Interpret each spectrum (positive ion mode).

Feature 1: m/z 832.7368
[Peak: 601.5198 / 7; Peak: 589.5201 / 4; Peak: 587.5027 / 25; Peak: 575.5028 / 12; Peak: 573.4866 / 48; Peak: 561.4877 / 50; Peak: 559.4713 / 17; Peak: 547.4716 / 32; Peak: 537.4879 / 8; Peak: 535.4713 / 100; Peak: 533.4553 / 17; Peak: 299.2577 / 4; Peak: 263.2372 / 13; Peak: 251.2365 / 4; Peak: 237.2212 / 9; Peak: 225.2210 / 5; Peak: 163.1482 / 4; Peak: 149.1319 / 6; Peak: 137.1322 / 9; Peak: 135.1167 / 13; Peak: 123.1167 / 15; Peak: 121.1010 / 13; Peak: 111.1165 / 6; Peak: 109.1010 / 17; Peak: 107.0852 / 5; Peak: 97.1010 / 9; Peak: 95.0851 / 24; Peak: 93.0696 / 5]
Lipid: TG 49:3 (C52H94O6, [M+NH4]+). Retention 26.8 min.
Peak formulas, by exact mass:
601.5198 C39H69O4+
589.5201 C38H69O4+
587.5027 C38H67O4+
575.5028 C37H67O4+
573.4866 C37H65O4+
561.4877 C36H65O4+
559.4713 C36H63O4+
547.4716 C35H63O4+
537.4879 C34H65O4+
535.4713 C34H63O4+
533.4553 C34H61O4+
263.2372 C18H31O+
237.2212 C16H29O+
225.2210 C15H29O+
163.1482 C12H19+
149.1319 C11H17+
137.1322 C10H17+
135.1167 C10H15+
123.1167 C9H15+
121.1010 C9H13+
111.1165 C8H15+
109.1010 C8H13+
107.0852 C8H11+
97.1010 C7H13+
95.0851 C7H11+
93.0696 C7H9+

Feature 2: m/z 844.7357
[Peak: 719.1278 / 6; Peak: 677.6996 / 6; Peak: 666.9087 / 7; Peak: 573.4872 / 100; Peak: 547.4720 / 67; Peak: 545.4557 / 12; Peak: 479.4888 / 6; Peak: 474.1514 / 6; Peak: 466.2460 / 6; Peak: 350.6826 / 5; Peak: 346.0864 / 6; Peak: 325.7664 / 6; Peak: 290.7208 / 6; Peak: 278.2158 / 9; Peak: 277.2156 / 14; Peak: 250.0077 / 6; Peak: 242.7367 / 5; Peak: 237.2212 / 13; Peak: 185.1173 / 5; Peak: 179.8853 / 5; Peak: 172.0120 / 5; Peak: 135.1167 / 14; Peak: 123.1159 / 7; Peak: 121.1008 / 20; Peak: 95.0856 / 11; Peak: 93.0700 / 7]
triacylglycerol; TG 50:4; C53H94O6; [M+NH4]+. Retention 26.5 min.
Peak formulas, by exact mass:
573.4872 C37H65O4+
547.4720 C35H63O4+
545.4557 C35H61O4+
277.2156 C18H29O2+
237.2212 C16H29O+
185.1173 C10H17O3+
135.1167 C10H15+
123.1159 C9H15+
121.1008 C9H13+
95.0856 C7H11+
93.0700 C7H9+

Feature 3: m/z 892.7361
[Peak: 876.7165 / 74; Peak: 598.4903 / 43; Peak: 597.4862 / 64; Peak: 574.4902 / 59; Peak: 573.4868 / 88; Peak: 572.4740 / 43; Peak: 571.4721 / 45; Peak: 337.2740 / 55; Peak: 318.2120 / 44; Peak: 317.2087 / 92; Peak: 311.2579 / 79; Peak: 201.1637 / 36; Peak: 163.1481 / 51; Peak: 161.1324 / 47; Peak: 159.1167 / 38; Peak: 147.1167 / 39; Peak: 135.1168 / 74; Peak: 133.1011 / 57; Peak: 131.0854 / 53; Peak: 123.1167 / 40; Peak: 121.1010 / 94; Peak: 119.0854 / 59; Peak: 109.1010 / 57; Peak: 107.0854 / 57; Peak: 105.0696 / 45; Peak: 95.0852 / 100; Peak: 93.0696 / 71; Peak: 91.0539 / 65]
[M+NH4]+ of TG 54:8, C57H94O6 (rule-based lipid annotation). Retention 26.0 min.
Peak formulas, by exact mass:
876.7165 C57H96O6+•
597.4862 C39H65O4+
573.4868 C37H65O4+
571.4721 C37H63O4+
337.2740 C21H37O3+
311.2579 C19H35O3+
201.1637 C15H21+
163.1481 C12H19+
161.1324 C12H17+
159.1167 C12H15+
147.1167 C11H15+
135.1168 C10H15+
133.1011 C10H13+
131.0854 C10H11+
123.1167 C9H15+
121.1010 C9H13+
119.0854 C9H11+
109.1010 C8H13+
107.0854 C8H11+
105.0696 C8H9+
95.0852 C7H11+
93.0696 C7H9+
91.0539 C7H7+

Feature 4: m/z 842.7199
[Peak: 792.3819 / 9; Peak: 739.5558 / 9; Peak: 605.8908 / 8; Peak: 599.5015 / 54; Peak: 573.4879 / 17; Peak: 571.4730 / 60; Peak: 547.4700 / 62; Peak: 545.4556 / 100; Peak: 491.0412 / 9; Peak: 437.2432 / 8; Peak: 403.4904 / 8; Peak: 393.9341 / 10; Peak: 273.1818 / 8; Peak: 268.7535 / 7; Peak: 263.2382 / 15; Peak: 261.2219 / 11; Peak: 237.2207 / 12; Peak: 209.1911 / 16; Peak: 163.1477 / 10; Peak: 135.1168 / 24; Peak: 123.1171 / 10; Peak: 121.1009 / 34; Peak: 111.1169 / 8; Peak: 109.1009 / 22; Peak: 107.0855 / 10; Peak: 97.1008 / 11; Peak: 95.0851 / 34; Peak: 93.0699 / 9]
triacylglycerol; TG 50:5; C53H92O6; [M+NH4]+. Sum composition; the individual chains are not resolved. Retention 26.1 min.
Peak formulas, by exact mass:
599.5015 C39H67O4+
573.4879 C37H65O4+
571.4730 C37H63O4+
547.4700 C35H63O4+
545.4556 C35H61O4+
261.2219 C18H29O+
237.2207 C16H29O+
163.1477 C12H19+
135.1168 C10H15+
123.1171 C9H15+
121.1009 C9H13+
111.1169 C8H15+
109.1009 C8H13+
107.0855 C8H11+
97.1008 C7H13+
95.0851 C7H11+
93.0699 C7H9+

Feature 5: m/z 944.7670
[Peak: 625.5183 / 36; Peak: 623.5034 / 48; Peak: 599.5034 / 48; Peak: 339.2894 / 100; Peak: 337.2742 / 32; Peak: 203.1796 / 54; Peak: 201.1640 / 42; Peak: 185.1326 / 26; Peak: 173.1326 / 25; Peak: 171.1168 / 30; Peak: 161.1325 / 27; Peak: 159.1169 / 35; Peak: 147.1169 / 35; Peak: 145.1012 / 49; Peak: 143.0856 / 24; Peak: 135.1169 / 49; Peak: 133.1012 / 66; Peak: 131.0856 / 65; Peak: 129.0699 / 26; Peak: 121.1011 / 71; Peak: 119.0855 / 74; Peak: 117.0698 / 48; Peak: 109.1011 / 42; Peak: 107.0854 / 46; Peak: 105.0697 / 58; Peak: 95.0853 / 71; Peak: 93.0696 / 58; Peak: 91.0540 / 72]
[M+NH4]+ of TG 58:10, C61H98O6 (rule-based lipid annotation). Retention 26.5 min.
Peak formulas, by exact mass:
625.5183 C41H69O4+
623.5034 C41H67O4+
599.5034 C39H67O4+
339.2894 C21H39O3+
337.2742 C21H37O3+
203.1796 C15H23+
201.1640 C15H21+
185.1326 C14H17+
173.1326 C13H17+
171.1168 C13H15+
161.1325 C12H17+
159.1169 C12H15+
147.1169 C11H15+
145.1012 C11H13+
143.0856 C11H11+
135.1169 C10H15+
133.1012 C10H13+
131.0856 C10H11+
129.0699 C10H9+
121.1011 C9H13+
119.0855 C9H11+
117.0698 C9H9+
109.1011 C8H13+
107.0854 C8H11+
105.0697 C8H9+
95.0853 C7H11+
93.0696 C7H9+
91.0540 C7H7+

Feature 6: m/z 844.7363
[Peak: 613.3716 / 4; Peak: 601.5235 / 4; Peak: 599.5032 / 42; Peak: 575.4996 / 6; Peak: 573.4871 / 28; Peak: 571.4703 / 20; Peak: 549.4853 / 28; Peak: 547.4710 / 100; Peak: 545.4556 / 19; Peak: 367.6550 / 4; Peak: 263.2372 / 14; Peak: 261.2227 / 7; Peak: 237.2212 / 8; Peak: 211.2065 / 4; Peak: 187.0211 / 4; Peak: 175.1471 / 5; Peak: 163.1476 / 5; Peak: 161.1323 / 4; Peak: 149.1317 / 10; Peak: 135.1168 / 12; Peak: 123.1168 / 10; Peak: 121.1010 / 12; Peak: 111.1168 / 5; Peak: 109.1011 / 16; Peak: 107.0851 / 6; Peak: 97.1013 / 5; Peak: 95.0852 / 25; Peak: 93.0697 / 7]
[M+NH4]+ of TG 50:4, C53H94O6 (rule-based lipid annotation). Only the total of carbons and double bonds is known. Retention 26.6 min.
Peak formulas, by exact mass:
599.5032 C39H67O4+
573.4871 C37H65O4+
571.4703 C37H63O4+
549.4853 C35H65O4+
547.4710 C35H63O4+
545.4556 C35H61O4+
263.2372 C18H31O+
237.2212 C16H29O+
175.1471 C13H19+
163.1476 C12H19+
161.1323 C12H17+
149.1317 C11H17+
135.1168 C10H15+
123.1168 C9H15+
121.1010 C9H13+
111.1168 C8H15+
109.1011 C8H13+
107.0851 C8H11+
97.1013 C7H13+
95.0852 C7H11+
93.0697 C7H9+

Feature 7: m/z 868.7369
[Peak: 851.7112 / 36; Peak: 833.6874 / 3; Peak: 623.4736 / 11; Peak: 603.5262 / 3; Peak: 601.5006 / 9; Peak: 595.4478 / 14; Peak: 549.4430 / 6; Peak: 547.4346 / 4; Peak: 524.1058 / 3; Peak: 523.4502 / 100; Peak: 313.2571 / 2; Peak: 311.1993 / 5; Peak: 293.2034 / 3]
Ion formula probably C55H98NO6+. Retention 26.7 min.
Peak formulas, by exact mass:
851.7112 C55H95O6+
547.4346 C34H59O5+
523.4502 C36H59O2+
311.1993 C21H27O2+

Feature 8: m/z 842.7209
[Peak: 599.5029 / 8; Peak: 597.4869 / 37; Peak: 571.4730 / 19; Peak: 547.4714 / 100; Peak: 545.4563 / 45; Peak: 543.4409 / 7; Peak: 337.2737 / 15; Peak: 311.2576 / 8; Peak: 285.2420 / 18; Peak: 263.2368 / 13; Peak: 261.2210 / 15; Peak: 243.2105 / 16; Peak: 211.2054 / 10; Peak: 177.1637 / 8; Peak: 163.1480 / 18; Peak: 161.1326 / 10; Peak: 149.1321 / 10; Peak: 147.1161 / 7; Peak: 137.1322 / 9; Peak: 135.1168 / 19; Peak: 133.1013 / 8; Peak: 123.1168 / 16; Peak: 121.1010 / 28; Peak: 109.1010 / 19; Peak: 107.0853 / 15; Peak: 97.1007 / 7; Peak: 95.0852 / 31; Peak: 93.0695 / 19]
triacylglycerol; TG 50:5; C53H92O6; [M+NH4]+. Retention 26.2 min.
Peak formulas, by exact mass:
599.5029 C39H67O4+
597.4869 C39H65O4+
571.4730 C37H63O4+
547.4714 C35H63O4+
545.4563 C35H61O4+
543.4409 C35H59O4+
337.2737 C21H37O3+
311.2576 C19H35O3+
285.2420 C17H33O3+
263.2368 C18H31O+
261.2210 C18H29O+
243.2105 C18H27+
211.2054 C14H27O+
177.1637 C13H21+
163.1480 C12H19+
161.1326 C12H17+
149.1321 C11H17+
147.1161 C11H15+
137.1322 C10H17+
135.1168 C10H15+
133.1013 C10H13+
123.1168 C9H15+
121.1010 C9H13+
109.1010 C8H13+
107.0853 C8H11+
97.1007 C7H13+
95.0852 C7H11+
93.0695 C7H9+

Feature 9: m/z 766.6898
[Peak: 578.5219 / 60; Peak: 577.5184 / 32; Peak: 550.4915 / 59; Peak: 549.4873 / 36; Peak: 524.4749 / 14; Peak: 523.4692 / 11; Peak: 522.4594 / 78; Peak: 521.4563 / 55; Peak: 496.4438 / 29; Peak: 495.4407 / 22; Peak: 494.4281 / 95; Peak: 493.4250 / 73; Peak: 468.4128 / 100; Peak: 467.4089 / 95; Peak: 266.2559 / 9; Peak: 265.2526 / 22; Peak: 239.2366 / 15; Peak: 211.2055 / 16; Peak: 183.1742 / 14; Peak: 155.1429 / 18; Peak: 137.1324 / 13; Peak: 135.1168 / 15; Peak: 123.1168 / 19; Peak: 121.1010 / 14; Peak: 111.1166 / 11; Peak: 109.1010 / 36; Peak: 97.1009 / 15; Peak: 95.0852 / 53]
triacylglycerol; TG 44:1; C47H88O6; [M+NH4]+. Retention 26.4 min.
Peak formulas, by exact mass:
577.5184 C37H69O4+
549.4873 C35H65O4+
523.4692 C33H63O4+
521.4563 C33H61O4+
495.4407 C31H59O4+
493.4250 C31H57O4+
467.4089 C29H55O4+
265.2526 C18H33O+
239.2366 C16H31O+
211.2055 C14H27O+
183.1742 C12H23O+
155.1429 C10H19O+
137.1324 C10H17+
135.1168 C10H15+
123.1168 C9H15+
121.1010 C9H13+
111.1166 C8H15+
109.1010 C8H13+
97.1009 C7H13+
95.0852 C7H11+

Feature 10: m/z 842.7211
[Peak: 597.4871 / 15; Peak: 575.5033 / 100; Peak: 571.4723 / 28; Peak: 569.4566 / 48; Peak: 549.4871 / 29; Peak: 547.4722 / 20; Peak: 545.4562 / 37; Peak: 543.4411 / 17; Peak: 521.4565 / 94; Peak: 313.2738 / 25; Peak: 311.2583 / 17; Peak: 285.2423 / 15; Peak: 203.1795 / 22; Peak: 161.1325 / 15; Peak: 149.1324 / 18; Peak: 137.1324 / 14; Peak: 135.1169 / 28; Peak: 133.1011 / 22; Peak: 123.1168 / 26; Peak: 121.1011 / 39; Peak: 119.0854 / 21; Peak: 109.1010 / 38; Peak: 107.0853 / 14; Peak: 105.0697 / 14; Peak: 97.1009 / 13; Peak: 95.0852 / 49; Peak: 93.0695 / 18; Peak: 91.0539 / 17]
Level 3: TG 50:5 | C53H92O6 | [M+NH4]+. Retention 26.4 min.
Peak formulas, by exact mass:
597.4871 C39H65O4+
575.5033 C37H67O4+
571.4723 C37H63O4+
569.4566 C37H61O4+
549.4871 C35H65O4+
547.4722 C35H63O4+
545.4562 C35H61O4+
543.4411 C35H59O4+
521.4565 C33H61O4+
313.2738 C19H37O3+
311.2583 C19H35O3+
285.2423 C17H33O3+
203.1795 C15H23+
161.1325 C12H17+
149.1324 C11H17+
137.1324 C10H17+
135.1169 C10H15+
133.1011 C10H13+
123.1168 C9H15+
121.1011 C9H13+
119.0854 C9H11+
109.1010 C8H13+
107.0853 C8H11+
105.0697 C8H9+
97.1009 C7H13+
95.0852 C7H11+
93.0695 C7H9+
91.0539 C7H7+

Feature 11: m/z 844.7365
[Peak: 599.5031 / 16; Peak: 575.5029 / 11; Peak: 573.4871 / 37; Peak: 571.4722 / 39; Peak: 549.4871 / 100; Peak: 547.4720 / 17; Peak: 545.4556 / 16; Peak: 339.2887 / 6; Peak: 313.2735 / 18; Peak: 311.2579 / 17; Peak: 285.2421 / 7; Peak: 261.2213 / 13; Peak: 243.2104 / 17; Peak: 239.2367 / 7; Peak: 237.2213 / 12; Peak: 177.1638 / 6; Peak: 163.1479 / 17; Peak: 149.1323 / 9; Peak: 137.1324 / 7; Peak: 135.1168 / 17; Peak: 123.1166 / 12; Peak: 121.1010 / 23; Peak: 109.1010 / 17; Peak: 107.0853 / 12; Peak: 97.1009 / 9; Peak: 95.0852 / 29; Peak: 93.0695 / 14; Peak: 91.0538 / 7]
Level 3: TG 50:4 | C53H94O6 | [M+NH4]+. Only the total of carbons and double bonds is known. Retention 26.8 min.
Peak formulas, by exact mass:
599.5031 C39H67O4+
575.5029 C37H67O4+
573.4871 C37H65O4+
571.4722 C37H63O4+
549.4871 C35H65O4+
547.4720 C35H63O4+
545.4556 C35H61O4+
339.2887 C21H39O3+
313.2735 C19H37O3+
311.2579 C19H35O3+
285.2421 C17H33O3+
261.2213 C18H29O+
243.2104 C18H27+
239.2367 C16H31O+
237.2213 C16H29O+
177.1638 C13H21+
163.1479 C12H19+
149.1323 C11H17+
137.1324 C10H17+
135.1168 C10H15+
123.1166 C9H15+
121.1010 C9H13+
109.1010 C8H13+
107.0853 C8H11+
97.1009 C7H13+
95.0852 C7H11+
93.0695 C7H9+
91.0538 C7H7+

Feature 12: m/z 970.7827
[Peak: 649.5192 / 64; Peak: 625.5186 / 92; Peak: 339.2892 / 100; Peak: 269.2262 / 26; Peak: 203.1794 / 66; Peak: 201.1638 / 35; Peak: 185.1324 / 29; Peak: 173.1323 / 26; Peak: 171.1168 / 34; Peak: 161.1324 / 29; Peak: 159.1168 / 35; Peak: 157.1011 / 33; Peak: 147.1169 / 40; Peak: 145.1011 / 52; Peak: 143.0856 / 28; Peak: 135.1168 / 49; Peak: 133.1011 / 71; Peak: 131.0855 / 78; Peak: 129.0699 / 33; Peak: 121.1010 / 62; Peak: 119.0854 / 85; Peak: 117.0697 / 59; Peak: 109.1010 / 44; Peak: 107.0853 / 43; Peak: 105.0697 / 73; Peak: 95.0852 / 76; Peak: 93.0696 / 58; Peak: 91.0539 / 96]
triacylglycerol; TG 60:11; C63H100O6; [M+NH4]+. Retention 26.7 min.
Peak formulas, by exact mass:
649.5192 C43H69O4+
625.5186 C41H69O4+
339.2892 C21H39O3+
269.2262 C20H29+
203.1794 C15H23+
201.1638 C15H21+
185.1324 C14H17+
173.1323 C13H17+
171.1168 C13H15+
161.1324 C12H17+
159.1168 C12H15+
157.1011 C12H13+
147.1169 C11H15+
145.1011 C11H13+
143.0856 C11H11+
135.1168 C10H15+
133.1011 C10H13+
131.0855 C10H11+
129.0699 C10H9+
121.1010 C9H13+
119.0854 C9H11+
117.0697 C9H9+
109.1010 C8H13+
107.0853 C8H11+
105.0697 C8H9+
95.0852 C7H11+
93.0696 C7H9+
91.0539 C7H7+

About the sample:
Source: Homo sapiens
Run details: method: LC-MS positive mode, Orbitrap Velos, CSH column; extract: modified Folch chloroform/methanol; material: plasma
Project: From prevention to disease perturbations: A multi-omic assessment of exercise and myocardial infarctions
